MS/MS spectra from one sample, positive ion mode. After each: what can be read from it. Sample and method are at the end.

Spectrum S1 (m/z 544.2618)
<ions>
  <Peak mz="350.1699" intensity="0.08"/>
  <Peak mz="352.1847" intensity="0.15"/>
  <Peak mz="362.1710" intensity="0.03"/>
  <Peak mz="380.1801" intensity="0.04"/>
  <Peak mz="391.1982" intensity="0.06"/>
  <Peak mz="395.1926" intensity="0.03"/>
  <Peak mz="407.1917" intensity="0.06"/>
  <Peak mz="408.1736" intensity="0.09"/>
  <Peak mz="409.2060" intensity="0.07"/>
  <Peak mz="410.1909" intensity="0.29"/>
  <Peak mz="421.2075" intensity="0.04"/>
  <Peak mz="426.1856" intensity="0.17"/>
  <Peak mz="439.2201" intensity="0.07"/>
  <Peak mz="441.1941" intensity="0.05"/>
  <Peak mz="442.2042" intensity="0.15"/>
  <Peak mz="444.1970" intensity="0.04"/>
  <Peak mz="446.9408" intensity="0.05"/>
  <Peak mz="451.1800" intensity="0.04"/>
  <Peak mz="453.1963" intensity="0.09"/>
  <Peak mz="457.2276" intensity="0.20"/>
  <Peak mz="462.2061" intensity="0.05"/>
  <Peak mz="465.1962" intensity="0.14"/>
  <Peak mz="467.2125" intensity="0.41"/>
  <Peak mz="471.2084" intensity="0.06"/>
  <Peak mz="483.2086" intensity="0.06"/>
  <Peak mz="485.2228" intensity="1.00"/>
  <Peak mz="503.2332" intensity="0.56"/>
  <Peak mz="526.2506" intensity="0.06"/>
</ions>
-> No confident match or formula. Eluted at 6.1 min.

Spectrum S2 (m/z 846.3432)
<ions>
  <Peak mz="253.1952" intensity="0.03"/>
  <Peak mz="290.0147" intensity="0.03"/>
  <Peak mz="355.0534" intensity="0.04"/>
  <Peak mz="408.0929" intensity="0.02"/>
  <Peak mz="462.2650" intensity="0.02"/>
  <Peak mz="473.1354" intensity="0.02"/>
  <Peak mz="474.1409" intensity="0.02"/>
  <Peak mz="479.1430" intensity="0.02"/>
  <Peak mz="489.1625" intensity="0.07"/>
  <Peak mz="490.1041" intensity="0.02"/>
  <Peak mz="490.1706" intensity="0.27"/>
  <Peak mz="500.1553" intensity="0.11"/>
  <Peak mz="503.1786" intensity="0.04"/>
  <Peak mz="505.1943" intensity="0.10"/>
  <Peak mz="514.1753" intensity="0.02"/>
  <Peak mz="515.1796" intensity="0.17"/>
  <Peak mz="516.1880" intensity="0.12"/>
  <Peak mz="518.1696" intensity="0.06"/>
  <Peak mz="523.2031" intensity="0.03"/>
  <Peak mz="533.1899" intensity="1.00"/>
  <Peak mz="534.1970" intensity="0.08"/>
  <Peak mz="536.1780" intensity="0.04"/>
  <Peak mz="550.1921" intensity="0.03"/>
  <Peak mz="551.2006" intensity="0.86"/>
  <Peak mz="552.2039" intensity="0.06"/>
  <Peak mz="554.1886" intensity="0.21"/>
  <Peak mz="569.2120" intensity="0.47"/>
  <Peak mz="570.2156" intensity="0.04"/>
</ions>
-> Unknown. Eluted at 5.9 min.

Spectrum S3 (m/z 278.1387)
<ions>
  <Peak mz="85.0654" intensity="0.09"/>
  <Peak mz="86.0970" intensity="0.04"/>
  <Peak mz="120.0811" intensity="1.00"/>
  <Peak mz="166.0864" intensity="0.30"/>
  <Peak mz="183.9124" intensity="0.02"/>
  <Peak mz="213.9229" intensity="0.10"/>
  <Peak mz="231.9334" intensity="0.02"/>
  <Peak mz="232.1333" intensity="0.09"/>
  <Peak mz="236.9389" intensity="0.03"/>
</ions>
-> C15H20NO4+; most likely C15H19NO4 as [M+H]+. No structure assigned. Likely class: Carboxylic acids and derivatives. Confidence 0.96. Eluted at 5.9 min.
Candidates for C15H19NO4 [M+H]+, with the chance of each: 15% CC(C)CC(=O)C(=O)NC(Cc1ccccc1)C(=O)O (in silico) | 3% CCC(C)C(=O)C(=O)NC(Cc1ccccc1)C(=O)O (in silico) | 82% something else
Assigned peaks: 232.1333 = C14H18NO2+ | 166.0864 = C9H12NO2+ | 120.0811 = C8H10N+ | 86.0970 = C5H12N+ | 85.0654 = C5H9O+

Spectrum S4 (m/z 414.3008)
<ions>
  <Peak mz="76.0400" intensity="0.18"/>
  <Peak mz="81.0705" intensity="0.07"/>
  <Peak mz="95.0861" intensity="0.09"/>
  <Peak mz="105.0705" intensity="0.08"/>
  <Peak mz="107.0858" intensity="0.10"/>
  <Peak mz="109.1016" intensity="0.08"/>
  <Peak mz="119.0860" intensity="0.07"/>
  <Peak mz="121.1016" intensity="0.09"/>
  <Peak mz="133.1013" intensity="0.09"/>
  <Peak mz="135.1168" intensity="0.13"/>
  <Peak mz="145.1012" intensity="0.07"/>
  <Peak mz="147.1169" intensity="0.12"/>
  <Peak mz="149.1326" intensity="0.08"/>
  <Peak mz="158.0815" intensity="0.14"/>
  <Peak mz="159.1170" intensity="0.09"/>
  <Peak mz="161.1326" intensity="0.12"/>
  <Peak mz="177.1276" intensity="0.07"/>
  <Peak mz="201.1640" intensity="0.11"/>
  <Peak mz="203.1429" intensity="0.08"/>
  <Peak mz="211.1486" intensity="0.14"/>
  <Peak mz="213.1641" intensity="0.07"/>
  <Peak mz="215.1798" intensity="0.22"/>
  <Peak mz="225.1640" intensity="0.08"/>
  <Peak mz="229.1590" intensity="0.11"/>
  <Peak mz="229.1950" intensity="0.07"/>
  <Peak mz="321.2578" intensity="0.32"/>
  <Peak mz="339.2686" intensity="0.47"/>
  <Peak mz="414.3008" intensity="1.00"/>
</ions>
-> Composition C26H40NO3+; not identified further. Likely class: Steroids and steroid derivatives. Confidence 1.00. Eluted at 6.1 min.
Assigned peaks: 414.3008 = C26H40NO3+ precursor | 339.2686 = C24H35O+ | 321.2578 = C24H33+ | 229.1950 = C17H25+ | 229.1590 = C16H21O+ | 225.1640 = C17H21+ | 215.1798 = C16H23+ | 213.1641 = C16H21+ | 211.1486 = C16H19+ | 203.1429 = C14H19O+ | 201.1640 = C15H21+ | 177.1276 = C12H17O+ | 161.1326 = C12H17+ | 159.1170 = C12H15+ | 158.0815 = C7H12NO3+ | 149.1326 = C11H17+ | 147.1169 = C11H15+ | 145.1012 = C11H13+ | 135.1168 = C10H15+ | 133.1013 = C10H13+ | 121.1016 = C9H13+ | 119.0860 = C9H11+ | 109.1016 = C8H13+ | 107.0858 = C8H11+ | 105.0705 = C8H9+ | 95.0861 = C7H11+ | 81.0705 = C6H9+ | 76.0400 = C2H6NO2+

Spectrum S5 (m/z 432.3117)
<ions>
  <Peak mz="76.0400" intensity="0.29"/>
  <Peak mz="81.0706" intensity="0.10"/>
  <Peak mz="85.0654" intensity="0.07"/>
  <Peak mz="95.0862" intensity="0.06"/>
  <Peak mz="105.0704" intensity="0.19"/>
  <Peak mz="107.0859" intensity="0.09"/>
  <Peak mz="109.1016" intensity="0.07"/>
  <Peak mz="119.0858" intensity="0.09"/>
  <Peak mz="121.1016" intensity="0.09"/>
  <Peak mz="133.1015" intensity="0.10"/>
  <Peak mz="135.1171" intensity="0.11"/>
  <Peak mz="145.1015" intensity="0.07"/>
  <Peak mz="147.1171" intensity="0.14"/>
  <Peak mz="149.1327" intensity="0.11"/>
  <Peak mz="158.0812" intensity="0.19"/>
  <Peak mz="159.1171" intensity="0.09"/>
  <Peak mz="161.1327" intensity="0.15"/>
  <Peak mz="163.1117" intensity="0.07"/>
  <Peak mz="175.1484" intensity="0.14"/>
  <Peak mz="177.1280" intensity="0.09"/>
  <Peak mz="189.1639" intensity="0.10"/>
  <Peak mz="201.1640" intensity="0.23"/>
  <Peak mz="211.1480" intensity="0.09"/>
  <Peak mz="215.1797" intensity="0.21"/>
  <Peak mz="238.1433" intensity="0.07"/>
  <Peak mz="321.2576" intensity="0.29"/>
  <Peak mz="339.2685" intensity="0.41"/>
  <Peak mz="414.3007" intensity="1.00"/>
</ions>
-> [M+H-H2O]+, C26H43NO5, CC(CCC(=O)NCC(=O)O)C1CCC2C3C(O)CC4CC(O)CCC4(C)C3CCC12C, Glycoursodeoxycholic acid [level 2]. Eluted at 6.0 min.
Assigned peaks: 414.3007 = C26H40NO3+ | 339.2685 = C24H35O+ | 321.2576 = C24H33+ | 238.1433 = C13H20NO3+ | 215.1797 = C16H23+ | 211.1480 = C16H19+ | 201.1640 = C15H21+ | 189.1639 = C14H21+ | 177.1280 = C12H17O+ | 175.1484 = C13H19+ | 163.1117 = C11H15O+ | 161.1327 = C12H17+ | 159.1171 = C12H15+ | 158.0812 = C7H12NO3+ (*C(C)CCC(=O)NCC(=O)O) | 149.1327 = C11H17+ | 147.1171 = C11H15+ | 145.1015 = C11H13+ | 135.1171 = C10H15+ | 133.1015 = C10H13+ | 121.1016 = C9H13+ | 119.0858 = C9H11+ | 109.1016 = C8H13+ | 107.0859 = C8H11+ | 105.0704 = C8H9+ | 95.0862 = C7H11+ | 81.0706 = C6H9+ | 76.0400 = C2H6NO2+

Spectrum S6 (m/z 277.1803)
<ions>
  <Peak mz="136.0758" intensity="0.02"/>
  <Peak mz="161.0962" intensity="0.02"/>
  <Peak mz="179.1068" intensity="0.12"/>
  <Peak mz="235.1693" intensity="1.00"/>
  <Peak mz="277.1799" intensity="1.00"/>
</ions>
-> Composition C17H25O3+; not identified further. Confidence 0.99. Eluted at 6.0 min.
Assigned peaks: 277.1799 = C17H25O3+ precursor | 235.1693 = C15H23O2+ | 179.1068 = C11H15O2+

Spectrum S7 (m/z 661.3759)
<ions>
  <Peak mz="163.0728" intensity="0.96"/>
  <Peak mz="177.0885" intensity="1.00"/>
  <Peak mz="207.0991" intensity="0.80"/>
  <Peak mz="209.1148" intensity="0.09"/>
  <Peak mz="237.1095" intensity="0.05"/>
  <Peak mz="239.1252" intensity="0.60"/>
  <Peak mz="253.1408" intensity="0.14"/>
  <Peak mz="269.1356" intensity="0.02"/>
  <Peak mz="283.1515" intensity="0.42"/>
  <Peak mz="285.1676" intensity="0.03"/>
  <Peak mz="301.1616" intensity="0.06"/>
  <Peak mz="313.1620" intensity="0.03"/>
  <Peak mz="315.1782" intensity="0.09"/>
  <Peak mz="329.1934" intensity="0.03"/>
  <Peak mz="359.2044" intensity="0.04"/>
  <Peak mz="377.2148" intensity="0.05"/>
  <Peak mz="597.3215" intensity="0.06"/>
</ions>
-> Unknown. Eluted at 5.9 min.

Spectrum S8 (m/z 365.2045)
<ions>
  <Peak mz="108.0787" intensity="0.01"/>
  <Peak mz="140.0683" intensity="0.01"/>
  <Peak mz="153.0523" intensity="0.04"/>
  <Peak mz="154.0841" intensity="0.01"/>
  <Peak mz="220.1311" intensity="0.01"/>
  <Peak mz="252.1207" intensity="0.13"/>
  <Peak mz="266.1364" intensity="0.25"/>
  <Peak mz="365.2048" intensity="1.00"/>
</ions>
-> C17H30N2NaO5+; most likely C17H30N2O5 as [M+Na]+. No structure assigned. Confidence 1.00. Eluted at 5.9 min.
Candidates for C17H30N2O5 [M+Na]+, with the chance of each: 10% CC(C)CC(=O)C(=O)NC(CC(C)C)C(=O)NC(C(=O)O)C(C)C (in silico) | 6% CCC(C)C(NC(=O)C(=O)CC(C)C)C(=O)NC(C(=O)O)C(C)C (in silico) | 84% something else
Assigned peaks: 365.2048 = C17H30N2NaO5+ precursor | 266.1364 = C12H21NNaO4+ | 252.1207 = C11H19NNaO4+ | 220.1311 = C11H19NNaO2+ | 153.0523 = C6H10NaO3+

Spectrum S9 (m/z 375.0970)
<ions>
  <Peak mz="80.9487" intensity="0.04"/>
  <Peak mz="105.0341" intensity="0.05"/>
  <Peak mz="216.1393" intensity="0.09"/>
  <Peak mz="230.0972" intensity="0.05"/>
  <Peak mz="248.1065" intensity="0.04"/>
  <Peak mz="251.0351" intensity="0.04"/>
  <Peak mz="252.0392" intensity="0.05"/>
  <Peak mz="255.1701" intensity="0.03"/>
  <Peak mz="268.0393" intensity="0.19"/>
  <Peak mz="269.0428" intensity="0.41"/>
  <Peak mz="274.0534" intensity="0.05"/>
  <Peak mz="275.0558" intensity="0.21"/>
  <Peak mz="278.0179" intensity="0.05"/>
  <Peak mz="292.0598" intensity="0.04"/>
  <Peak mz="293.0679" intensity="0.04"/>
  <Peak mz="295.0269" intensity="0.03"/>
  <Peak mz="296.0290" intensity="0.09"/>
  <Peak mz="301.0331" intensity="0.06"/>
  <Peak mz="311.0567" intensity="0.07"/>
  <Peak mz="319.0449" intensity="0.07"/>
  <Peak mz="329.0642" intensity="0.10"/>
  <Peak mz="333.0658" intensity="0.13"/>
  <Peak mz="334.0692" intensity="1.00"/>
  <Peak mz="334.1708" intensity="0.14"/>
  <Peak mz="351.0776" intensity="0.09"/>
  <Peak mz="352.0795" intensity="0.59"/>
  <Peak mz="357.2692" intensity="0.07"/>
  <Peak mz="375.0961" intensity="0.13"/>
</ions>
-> Unassigned. Eluted at 6.1 min.

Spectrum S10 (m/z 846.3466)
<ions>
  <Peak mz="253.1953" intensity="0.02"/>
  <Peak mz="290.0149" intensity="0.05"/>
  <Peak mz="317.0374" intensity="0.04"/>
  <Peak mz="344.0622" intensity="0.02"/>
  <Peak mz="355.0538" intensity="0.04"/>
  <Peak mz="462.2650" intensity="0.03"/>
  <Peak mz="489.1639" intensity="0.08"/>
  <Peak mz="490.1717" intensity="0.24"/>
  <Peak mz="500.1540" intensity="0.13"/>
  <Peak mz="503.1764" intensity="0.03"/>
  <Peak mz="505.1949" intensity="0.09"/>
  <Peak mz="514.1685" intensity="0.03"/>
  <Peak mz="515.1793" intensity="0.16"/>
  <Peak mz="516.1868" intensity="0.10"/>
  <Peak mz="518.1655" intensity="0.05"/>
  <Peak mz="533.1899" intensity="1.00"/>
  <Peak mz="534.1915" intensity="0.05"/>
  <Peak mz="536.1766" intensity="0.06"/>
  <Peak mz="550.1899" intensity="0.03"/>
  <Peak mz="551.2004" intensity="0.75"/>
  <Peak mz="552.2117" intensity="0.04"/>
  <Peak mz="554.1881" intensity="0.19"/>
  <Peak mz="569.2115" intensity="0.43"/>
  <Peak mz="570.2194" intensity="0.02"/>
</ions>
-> No annotation. Eluted at 5.9 min.

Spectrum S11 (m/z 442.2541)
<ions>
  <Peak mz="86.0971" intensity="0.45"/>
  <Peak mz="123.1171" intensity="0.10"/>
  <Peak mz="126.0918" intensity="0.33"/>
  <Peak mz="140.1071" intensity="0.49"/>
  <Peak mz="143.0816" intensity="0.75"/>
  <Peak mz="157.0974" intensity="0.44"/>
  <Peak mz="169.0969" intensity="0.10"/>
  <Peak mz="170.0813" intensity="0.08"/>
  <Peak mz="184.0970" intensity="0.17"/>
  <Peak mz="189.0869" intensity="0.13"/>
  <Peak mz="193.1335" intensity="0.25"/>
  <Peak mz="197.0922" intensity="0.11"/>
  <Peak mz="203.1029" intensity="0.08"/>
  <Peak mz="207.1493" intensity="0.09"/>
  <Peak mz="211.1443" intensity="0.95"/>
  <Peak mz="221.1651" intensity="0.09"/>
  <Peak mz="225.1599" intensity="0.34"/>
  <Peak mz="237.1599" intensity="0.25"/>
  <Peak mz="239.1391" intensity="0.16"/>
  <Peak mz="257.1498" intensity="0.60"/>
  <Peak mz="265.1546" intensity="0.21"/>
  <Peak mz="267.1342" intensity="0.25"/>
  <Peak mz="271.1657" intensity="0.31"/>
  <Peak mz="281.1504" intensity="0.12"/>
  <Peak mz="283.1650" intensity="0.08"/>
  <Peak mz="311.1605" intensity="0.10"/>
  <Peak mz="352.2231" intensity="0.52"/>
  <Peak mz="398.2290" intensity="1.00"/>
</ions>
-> Composition C21H36N3O7+; not identified further. Confidence 0.93. Eluted at 6.2 min.
Assigned peaks: 398.2290 = C19H32N3O6+ | 352.2231 = C18H30N3O4+ | 311.1605 = C15H23N2O5+ | 283.1650 = C14H23N2O4+ | 281.1504 = C14H21N2O4+ | 271.1657 = C13H23N2O4+ | 267.1342 = C13H19N2O4+ | 265.1546 = C14H21N2O3+ | 257.1498 = C12H21N2O4+ | 239.1391 = C12H19N2O3+ | 237.1599 = C13H21N2O2+ | 225.1599 = C12H21N2O2+ | 221.1651 = C13H21N2O+ | 211.1443 = C11H19N2O2+ | 207.1493 = C12H19N2O+ | 203.1029 = C8H15N2O4+ | 197.0922 = C9H13N2O3+ | 193.1335 = C11H17N2O+ | 189.0869 = C7H13N2O4+ | 184.0970 = C9H14NO3+ | 170.0813 = C8H12NO3+ | 169.0969 = C8H13N2O2+ | 157.0974 = C7H13N2O2+ | 143.0816 = C6H11N2O2+ | 140.1071 = C8H14NO+ | 126.0918 = C7H12NO+ | 123.1171 = C9H15+ | 86.0971 = C5H12N+

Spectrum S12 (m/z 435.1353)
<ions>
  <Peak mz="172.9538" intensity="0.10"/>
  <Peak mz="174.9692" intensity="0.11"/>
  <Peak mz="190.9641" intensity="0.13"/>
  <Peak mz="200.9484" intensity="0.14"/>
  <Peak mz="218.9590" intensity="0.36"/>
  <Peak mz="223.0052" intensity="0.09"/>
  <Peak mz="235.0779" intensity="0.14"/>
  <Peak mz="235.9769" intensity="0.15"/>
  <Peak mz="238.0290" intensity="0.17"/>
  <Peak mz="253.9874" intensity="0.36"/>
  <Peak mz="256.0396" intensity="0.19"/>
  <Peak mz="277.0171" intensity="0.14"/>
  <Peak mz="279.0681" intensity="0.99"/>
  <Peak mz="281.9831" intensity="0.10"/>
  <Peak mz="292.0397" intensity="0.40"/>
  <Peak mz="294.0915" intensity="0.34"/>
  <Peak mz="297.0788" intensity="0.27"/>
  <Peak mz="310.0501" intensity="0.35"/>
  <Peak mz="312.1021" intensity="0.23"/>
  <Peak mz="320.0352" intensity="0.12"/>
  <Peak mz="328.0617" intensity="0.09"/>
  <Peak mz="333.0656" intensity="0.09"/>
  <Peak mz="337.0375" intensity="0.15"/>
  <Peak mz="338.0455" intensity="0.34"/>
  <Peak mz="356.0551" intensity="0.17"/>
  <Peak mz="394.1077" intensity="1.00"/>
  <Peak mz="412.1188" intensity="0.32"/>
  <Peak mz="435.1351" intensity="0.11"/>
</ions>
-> Not annotated. Eluted at 6.2 min.

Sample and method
Mass spectrometer: Q Exactive
Extract: PPL SPE, acidified to pH 2
Method: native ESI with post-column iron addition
Medium: iron-supplemented medium
Run type: medium control
Study: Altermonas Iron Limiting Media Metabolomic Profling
